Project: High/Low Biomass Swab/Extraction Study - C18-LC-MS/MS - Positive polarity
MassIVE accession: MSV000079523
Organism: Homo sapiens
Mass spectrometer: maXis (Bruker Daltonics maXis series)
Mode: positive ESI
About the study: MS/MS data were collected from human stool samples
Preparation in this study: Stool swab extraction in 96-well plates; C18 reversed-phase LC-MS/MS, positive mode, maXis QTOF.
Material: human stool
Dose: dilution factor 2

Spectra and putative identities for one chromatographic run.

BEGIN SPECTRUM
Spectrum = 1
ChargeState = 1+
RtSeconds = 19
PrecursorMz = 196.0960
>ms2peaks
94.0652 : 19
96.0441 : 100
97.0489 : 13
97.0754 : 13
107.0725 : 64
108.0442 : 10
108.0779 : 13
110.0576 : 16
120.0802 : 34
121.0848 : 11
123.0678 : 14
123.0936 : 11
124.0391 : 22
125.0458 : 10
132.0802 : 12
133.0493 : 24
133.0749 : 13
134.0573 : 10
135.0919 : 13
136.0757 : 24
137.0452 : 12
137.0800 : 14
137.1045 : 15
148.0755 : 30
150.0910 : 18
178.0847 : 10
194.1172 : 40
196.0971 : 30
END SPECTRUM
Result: Composition C10H14NO3+; not identified further.
Fragment ions: 94.0652 C6H8N+; 96.0441 C5H6NO+; 107.0725 C7H9N+•; 108.0442 C6H6NO+ loss of C4H8O2; 120.0802 C8H10N+ loss of C2H4O3; 123.0678 C7H9NO+•; 124.0391 C6H6NO2+ loss of C4H8O; 125.0458 C6H7NO2+•; 132.0802 C9H10N+ loss of CH2O2 + H2O; 136.0757 C8H10NO+ loss of C2H4O2; 148.0755 C9H10NO+ loss of CH4O2; 150.0910 C9H12NO+ loss of CH2O2; 178.0847 C10H12NO2+ loss of H2O; 196.0971 C10H14NO3+ (precursor)

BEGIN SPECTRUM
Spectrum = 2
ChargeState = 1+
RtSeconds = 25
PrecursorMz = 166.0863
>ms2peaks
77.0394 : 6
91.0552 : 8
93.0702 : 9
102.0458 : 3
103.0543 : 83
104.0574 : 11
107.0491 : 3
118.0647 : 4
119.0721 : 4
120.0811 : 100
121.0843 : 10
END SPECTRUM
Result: Phenylalanine, C9H11NO2, [M+H]+, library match (level 2). SMILES NC(Cc1ccccc1)C(=O)O Stereochemistry is not determined.
Fragment ions: 93.0702 C7H9+ loss of C2H3NO2; 103.0543 C8H7+ loss of CH5NO2; 120.0811 C8H10N+ phenylalanine immonium

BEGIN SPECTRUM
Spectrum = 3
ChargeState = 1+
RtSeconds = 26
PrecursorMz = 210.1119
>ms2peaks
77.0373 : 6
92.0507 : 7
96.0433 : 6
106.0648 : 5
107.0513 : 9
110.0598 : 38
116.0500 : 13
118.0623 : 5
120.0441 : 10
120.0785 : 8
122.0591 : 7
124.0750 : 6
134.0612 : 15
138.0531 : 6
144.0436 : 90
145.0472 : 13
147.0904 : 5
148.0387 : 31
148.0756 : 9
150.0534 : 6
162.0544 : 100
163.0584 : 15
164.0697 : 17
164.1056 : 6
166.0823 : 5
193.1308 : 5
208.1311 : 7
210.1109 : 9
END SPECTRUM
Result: Composition C11H16NO3+; not identified further.
Fragment ions: 77.0373 C6H5+; 96.0433 C5H6NO+; 106.0648 C7H8N+; 110.0598 C6H8NO+; 116.0500 C8H6N+ loss of C3H10O3; 120.0441 C7H6NO+ loss of C4H10O2; 122.0591 C7H8NO+ loss of C4H8O2; 124.0750 C7H10NO+ loss of C4H6O2; 144.0436 C9H6NO+ loss of C2H10O2; 148.0387 C8H6NO2+ loss of C3H10O; 148.0756 C9H10NO+ loss of C2H6O2; 150.0534 C8H8NO2+ loss of C3H8O; 162.0544 C9H8NO2+ loss of C2H8O; 164.0697 C9H10NO2+ loss of C2H6O; 164.1056 C10H14NO+ loss of CH2O2; 210.1109 C11H16NO3+ (precursor)

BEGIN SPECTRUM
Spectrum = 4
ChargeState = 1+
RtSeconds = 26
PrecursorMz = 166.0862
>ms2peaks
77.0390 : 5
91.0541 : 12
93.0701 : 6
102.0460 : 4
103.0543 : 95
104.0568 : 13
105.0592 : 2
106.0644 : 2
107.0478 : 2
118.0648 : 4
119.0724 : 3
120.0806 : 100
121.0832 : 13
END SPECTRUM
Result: Neutral formula C9H11NO2 ([M+H]+); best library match Phenylalanine, SMILES NC(Cc1ccccc1)C(=O)O.
Fragment ions: 91.0541 C7H7+ benzyl/tropylium; 93.0701 C7H9+ loss of C2H3NO2; 103.0543 C8H7+ loss of CH5NO2; 120.0806 C8H10N+ phenylalanine immonium

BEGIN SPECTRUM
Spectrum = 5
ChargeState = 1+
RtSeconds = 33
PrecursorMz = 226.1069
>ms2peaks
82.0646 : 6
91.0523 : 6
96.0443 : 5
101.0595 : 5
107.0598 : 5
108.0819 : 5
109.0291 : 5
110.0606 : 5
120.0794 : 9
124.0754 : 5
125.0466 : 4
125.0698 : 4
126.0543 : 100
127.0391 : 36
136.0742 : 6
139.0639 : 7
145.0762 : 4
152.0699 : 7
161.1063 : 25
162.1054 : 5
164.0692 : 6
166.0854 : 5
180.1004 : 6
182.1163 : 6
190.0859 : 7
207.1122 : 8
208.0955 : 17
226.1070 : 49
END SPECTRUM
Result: Composition C11H16NO4+; not identified further.
Fragment ions: 82.0646 C5H8N+; 96.0443 C5H6NO+; 101.0595 C5H9O2+; 110.0606 C6H8NO+; 120.0794 C8H10N+; 124.0754 C7H10NO+; 126.0543 C6H8NO2+; 127.0391 C6H7O3+ loss of C5H9NO; 136.0742 C8H10NO+ loss of C3H6O3; 152.0699 C8H10NO2+ loss of C3H6O2; 164.0692 C9H10NO2+ loss of C2H6O2; 166.0854 C9H12NO2+ loss of C2H4O2; 180.1004 C10H14NO2+ loss of CH2O2; 182.1163 C10H16NO2+ loss of CO2; 190.0859 C11H12NO2+ loss of 2 H2O; 208.0955 C11H14NO3+ loss of H2O; 226.1070 C11H16NO4+ (precursor)

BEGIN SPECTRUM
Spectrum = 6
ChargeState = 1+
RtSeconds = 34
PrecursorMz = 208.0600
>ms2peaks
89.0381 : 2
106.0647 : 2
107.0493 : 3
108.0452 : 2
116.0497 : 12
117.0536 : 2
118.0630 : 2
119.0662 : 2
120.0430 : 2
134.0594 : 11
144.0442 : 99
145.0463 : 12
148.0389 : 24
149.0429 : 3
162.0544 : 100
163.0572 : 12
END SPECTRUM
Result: Likely formula C10H9NO4 ([M+H]+, ion C10H10NO4+). Likely class: Indoles and derivatives.
Possible structures for C10H9NO4 [M+H]+ (probability): 2-(7-hydroxy-2-oxo-1,3-dihydroindol-3-yl)acetic acid, O=C(O)CC1C(=O)Nc2c(O)cccc21, p=0.14; 2-(6-hydroxy-2-oxo-1,3-dihydroindol-3-yl)acetic acid, O=C(O)CC1C(=O)Nc2cc(O)ccc21, p=0.05; 2-(5-hydroxy-2-oxo-1,3-dihydroindol-3-yl)acetic acid, O=C(O)CC1C(=O)Nc2ccc(O)cc21 (in silico), p=0.03; other, p=0.78
Fragment ions: 116.0497 C8H6N+ loss of C2H4O4; 134.0594 C8H8NO+ loss of C2H2O3; 144.0442 C9H6NO+ loss of CH2O2 + H2O; 148.0389 C8H6NO2+ loss of C2H4O2; 162.0544 C9H8NO2+ loss of CH2O2

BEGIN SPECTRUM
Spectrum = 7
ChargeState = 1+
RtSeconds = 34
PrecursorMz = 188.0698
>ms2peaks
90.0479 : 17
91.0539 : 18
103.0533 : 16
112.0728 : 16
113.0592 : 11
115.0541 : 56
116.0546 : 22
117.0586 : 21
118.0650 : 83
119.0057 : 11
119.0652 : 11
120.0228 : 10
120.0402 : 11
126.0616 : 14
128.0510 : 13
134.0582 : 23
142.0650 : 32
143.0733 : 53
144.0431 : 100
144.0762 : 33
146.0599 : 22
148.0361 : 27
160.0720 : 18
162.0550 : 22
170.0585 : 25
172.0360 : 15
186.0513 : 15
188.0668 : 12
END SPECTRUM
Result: Composition C11H10NO2+; not identified further.
Fragment ions: 91.0539 C7H7+ loss of C4H3NO2; 103.0533 C8H7+ loss of C3H3NO2; 115.0541 C9H7+ loss of C2H3NO2; 118.0650 C8H8N+ loss of C3H2O2; 142.0650 C10H8N+ loss of CH2O2; 143.0733 C10H9N+•; 144.0431 C9H6NO+ loss of C2H4O; 146.0599 C9H8NO+ loss of C2H2O; 162.0550 C9H8NO2+ loss of C2H2; 170.0585 C11H8NO+ loss of H2O

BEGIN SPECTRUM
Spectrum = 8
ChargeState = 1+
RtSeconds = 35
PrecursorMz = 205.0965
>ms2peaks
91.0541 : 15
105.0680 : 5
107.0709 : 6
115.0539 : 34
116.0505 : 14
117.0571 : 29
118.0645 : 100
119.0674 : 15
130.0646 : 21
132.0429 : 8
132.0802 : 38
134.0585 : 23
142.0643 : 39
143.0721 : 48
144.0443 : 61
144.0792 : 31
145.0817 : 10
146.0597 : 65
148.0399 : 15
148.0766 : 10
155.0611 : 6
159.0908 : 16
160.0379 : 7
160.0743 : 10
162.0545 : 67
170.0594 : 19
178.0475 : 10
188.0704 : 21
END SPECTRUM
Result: C11H12N2O2, [M+H]+: Tryptophan or an isomer (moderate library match). [nH]1cc(CC(N)C(=O)O)c2ccccc12.
Fragment ions: 91.0541 C7H7+; 115.0539 C9H7+ loss of C2H6N2O2; 117.0571 C8H7N+•; 118.0645 C8H8N+ loss of C3H5NO2; 130.0646 C9H8N+ loss of C2H5NO2; 132.0802 C9H10N+ loss of C2H3NO2; 142.0643 C10H8N+ loss of CH5NO2; 143.0721 C10H9N+•; 146.0597 C9H8NO+ loss of C2H5NO; 159.0908 C10H11N2+ loss of CH2O2; 170.0594 C11H8NO+ loss of H2O + NH3; 188.0704 C11H10NO2+ loss of NH3

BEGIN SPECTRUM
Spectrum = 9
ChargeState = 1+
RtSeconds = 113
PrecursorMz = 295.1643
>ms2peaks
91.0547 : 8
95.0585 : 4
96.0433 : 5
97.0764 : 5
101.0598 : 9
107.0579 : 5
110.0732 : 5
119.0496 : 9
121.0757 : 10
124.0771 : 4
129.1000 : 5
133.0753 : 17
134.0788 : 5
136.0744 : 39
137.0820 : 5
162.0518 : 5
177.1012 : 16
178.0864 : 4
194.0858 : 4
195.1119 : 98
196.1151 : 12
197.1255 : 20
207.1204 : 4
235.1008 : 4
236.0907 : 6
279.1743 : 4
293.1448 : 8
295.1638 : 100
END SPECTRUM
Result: Composition C15H23N2O4+; not identified further.
Fragment ions: 91.0547 C7H7+; 96.0433 C5H6NO+; 97.0764 C5H9N2+; 101.0598 C5H9O2+; 119.0496 C8H7O+; 121.0757 C7H9N2+; 133.0753 C8H9N2+; 136.0744 C8H10NO+; 177.1012 C10H13N2O+; 178.0864 C10H12NO2+; 195.1119 C10H15N2O2+; 236.0907 C12H14NO4+ loss of C3H9N; 295.1638 C15H23N2O4+ (precursor)

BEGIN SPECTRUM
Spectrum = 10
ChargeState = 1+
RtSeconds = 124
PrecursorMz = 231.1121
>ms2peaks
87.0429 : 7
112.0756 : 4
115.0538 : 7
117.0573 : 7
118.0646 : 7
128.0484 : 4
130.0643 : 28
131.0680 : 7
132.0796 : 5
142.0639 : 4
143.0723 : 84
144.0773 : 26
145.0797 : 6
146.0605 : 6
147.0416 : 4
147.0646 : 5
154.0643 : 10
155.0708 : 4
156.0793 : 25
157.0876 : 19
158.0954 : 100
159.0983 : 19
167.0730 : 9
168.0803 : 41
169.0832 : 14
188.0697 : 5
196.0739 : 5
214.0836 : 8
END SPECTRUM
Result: C13H14N2O2, [M+H]+: Tetrahydroharman-3-carboxylic acid or an isomer (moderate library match). C1(C)NC(C(=O)O)Cc2c1[nH]c1ccccc21.
Fragment ions: 115.0538 C9H7+; 118.0646 C8H8N+; 128.0484 C9H6N+; 130.0643 C9H8N+; 142.0639 C10H8N+ loss of C3H7NO2; 143.0723 C10H9N+•; 146.0605 C9H8NO+ loss of C4H7NO; 154.0643 C11H8N+ loss of C2H7NO2; 156.0793 C11H10N+ loss of C2H5NO2; 157.0876 C11H11N+•; 158.0954 C11H12N+ loss of C2H3NO2; 168.0803 C12H10N+ loss of CH5NO2

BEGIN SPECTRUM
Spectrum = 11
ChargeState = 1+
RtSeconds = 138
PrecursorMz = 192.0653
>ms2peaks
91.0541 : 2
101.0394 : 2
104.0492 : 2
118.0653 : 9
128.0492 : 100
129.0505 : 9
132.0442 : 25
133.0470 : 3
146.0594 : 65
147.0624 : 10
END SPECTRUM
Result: (2-oxo-2,3-dihydro-1H-indol-3-yl)acetic acid, C10H9NO3, [M+H]+, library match (level 2). SMILES O=C(O)CC1C(=O)Nc2ccccc21 The isomer 2-oxo-1,2,3,4-tetrahydroquinoline-4-carboxylic acid (O=C1CC(C(=O)O)c2ccccc2N1) fits about as well.
Fragment ions: 91.0541 C7H7+; 104.0492 C7H6N+ loss of C3H4O3; 118.0653 C8H8N+ loss of C2H2O3; 128.0492 C9H6N+ loss of CH2O2 + H2O; 132.0442 C8H6NO+ loss of C2H4O2; 146.0594 C9H8NO+ loss of CH2O2

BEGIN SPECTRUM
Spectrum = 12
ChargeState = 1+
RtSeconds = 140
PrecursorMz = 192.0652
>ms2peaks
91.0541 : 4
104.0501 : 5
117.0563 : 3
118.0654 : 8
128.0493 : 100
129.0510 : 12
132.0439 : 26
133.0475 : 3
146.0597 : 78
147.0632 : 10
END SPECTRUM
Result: [M+H]+ of (2-oxo-2,3-dihydro-1H-indol-3-yl)acetic acid (C10H9NO3); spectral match. O=C(O)CC1C(=O)Nc2ccccc21 A positional isomer or stereoisomer could give the same spectrum.
Fragment ions: 91.0541 C7H7+ benzyl/tropylium; 118.0654 C8H8N+ loss of C2H2O3; 128.0493 C9H6N+ loss of CH2O2 + H2O; 132.0439 C8H6NO+ loss of C2H4O2; 146.0597 C9H8NO+ loss of CH2O2

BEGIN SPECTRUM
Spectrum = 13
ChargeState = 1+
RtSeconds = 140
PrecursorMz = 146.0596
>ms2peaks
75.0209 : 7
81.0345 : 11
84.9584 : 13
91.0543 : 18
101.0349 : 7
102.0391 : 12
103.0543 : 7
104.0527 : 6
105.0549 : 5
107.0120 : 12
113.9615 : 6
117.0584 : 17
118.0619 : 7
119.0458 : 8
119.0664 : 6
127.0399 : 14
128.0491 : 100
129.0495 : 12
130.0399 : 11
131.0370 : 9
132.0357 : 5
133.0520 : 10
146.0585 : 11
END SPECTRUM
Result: Composition C9H8NO+; not identified further. May be an in-source fragment.
Fragment ions: 91.0543 C7H7+ loss of C2HNO; 103.0543 C8H7+ loss of HNCO; 128.0491 C9H6N+ loss of H2O; 130.0399 C9H6O+•; 146.0585 C9H8NO+ (precursor)

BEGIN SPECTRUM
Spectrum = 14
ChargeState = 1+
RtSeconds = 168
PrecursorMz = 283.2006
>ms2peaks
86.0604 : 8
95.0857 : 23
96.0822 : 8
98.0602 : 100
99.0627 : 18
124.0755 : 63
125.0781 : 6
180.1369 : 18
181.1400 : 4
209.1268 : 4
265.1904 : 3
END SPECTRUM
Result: Likely formula C15H26N2O3 ([M+H]+, ion C15H27N2O3+).
Fragment ions: 86.0604 C4H8NO+; 95.0857 C7H11+; 98.0602 C5H8NO+; 124.0755 C7H10NO+; 180.1369 C11H18NO+

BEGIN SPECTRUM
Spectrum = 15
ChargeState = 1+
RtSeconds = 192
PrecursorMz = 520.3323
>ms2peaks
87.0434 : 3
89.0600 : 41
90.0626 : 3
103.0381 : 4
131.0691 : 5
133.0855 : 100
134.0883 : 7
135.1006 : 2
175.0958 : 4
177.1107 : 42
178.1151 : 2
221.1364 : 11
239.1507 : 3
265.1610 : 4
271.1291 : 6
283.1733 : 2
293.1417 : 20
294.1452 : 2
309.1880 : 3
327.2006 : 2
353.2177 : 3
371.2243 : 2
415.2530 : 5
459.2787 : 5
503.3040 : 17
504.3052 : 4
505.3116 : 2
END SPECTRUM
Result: Formula C22H46O12, ion [M+NH4]+. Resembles undecaethylene glycol (OCCOCCOCCOCCOCCOCCOCCOCCOCCOCCOCCO) but not peak for peak; possibly an isomer.
Fragment ions: 87.0434 C4H7O2+; 89.0600 C4H9O2+; 131.0691 C6H11O3+; 133.0855 C6H13O3+; 175.0958 C8H15O4+; 177.1107 C8H17O4+; 503.3040 C22H47O12+ loss of NH3

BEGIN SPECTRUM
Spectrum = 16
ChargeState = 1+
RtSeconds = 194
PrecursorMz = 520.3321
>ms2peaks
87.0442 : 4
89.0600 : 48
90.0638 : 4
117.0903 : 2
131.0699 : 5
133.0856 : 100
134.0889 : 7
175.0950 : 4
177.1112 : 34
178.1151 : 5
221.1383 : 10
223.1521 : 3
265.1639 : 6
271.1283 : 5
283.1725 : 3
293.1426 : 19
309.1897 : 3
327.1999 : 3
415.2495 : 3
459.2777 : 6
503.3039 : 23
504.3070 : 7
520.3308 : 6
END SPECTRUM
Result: Tentative: undecaethylene glycol (C22H46O12, [M+NH4]+), OCCOCCOCCOCCOCCOCCOCCOCCOCCOCCOCCO, or a close isomer.
Fragment ions: 87.0442 C4H7O2+; 89.0600 C4H9O2+; 131.0699 C6H11O3+; 133.0856 C6H13O3+; 175.0950 C8H15O4+; 177.1112 C8H17O4+; 221.1383 C10H21O5+; 503.3039 C22H47O12+ loss of NH3; 520.3308 C22H50NO12+ (precursor)

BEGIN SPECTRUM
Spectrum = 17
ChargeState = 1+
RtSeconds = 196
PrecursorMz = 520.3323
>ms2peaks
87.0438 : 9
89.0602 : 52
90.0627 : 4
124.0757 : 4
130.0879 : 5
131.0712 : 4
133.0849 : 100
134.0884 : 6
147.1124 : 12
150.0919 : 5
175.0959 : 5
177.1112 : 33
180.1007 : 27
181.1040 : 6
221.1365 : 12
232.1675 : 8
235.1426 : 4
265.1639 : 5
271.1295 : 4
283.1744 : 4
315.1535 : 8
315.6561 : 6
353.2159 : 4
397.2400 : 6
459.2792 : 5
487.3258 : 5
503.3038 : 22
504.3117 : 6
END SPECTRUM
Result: Composition C22H50NO12+; not identified further.
Fragment ions: 87.0438 C4H7O2+; 89.0602 C4H9O2+; 133.0849 C6H13O3+; 175.0959 C8H15O4+; 177.1112 C8H17O4+; 180.1007 C10H14NO2+; 221.1365 C10H21O5+; 265.1639 C12H25O6+; 283.1744 C12H27O7+; 459.2792 C20H43O11+ loss of C2H7NO; 503.3038 C22H47O12+ loss of NH3

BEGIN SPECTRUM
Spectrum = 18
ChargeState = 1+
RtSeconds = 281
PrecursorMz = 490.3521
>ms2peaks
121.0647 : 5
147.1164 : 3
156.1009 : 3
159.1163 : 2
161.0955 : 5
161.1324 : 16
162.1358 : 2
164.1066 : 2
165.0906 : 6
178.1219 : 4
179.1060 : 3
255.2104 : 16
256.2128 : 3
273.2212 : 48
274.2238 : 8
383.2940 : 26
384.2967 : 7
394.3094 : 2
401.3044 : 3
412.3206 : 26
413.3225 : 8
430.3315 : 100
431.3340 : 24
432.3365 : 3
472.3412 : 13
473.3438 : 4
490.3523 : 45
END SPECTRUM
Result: Likely formula C29H47NO5 ([M+H]+, ion C29H48NO5+). Likely class: Steroids and steroid derivatives.
Possible structures for C29H47NO5 [M+H]+ (probability): CC(=O)OC1CC(CO)CNC12OC1CC3C4CCC5CC(O)CCC5(C)C4CCC3(C)C1C2C (in silico), p=0.15; CC(=O)OC1CCC2(C)C(CCC3C2CCC2(C)C3CC3OC4(NCC(CO)CC4O)C(C)C32)C1 (in silico), p=0.03; other, p=0.82
Fragment ions: 121.0647 C8H9O+; 161.0955 C11H13O+; 161.1324 C12H17+; 165.0906 C10H13O2+; 178.1219 C11H16NO+; 255.2104 C19H27+; 273.2212 C19H29O+; 383.2940 C26H39O2+; 412.3206 C27H42NO2+ loss of C2H6O3; 430.3315 C27H44NO3+ loss of C2H4O2; 472.3412 C29H46NO4+ loss of H2O; 490.3523 C29H48NO5+ (precursor)

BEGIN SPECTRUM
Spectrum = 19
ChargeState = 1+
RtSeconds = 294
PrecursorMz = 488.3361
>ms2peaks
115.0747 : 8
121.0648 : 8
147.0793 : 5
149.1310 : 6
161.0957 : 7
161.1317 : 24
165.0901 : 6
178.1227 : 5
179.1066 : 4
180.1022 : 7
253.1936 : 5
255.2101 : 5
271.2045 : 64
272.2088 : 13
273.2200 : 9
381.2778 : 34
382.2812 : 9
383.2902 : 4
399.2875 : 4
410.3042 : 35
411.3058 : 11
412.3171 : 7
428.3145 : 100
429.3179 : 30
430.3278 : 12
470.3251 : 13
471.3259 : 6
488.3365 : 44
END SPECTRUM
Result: Likely formula C29H45NO5 ([M+H]+, ion C29H46NO5+).
Fragment ions: 115.0747 C6H11O2+; 121.0648 C8H9O+; 147.0793 C10H11O+; 149.1310 C11H17+; 161.0957 C11H13O+; 161.1317 C12H17+; 165.0901 C10H13O2+; 178.1227 C11H16NO+; 179.1066 C11H15O2+; 180.1022 C10H14NO2+; 253.1936 C19H25+; 255.2101 C19H27+; 271.2045 C19H27O+; 273.2200 C19H29O+; 381.2778 C26H37O2+; 399.2875 C26H39O3+ loss of C3H7NO2; 410.3042 C27H40NO2+ loss of C2H6O3; 428.3145 C27H42NO3+ loss of C2H4O2; 470.3251 C29H44NO4+ loss of H2O; 488.3365 C29H46NO5+ (precursor)

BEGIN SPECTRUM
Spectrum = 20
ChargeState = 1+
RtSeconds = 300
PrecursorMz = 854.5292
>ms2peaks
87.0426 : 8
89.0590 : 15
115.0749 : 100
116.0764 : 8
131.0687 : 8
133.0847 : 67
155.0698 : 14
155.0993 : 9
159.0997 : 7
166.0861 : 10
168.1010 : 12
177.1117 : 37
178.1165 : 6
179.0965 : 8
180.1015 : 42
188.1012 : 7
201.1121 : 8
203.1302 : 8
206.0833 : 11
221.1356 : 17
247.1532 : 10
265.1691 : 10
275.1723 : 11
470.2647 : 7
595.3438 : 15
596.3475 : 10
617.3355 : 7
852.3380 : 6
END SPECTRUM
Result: Composition C38H80NO19+; not identified further.
Fragment ions: 89.0590 C4H9O2+; 115.0749 C6H11O2+; 133.0847 C6H13O3+; 155.0698 C8H11O3+; 166.0861 C9H12NO2+; 168.1010 C9H14NO2+; 177.1117 C8H17O4+; 180.1015 C10H14NO2+; 201.1121 C10H17O4+; 247.1532 C12H23O5+
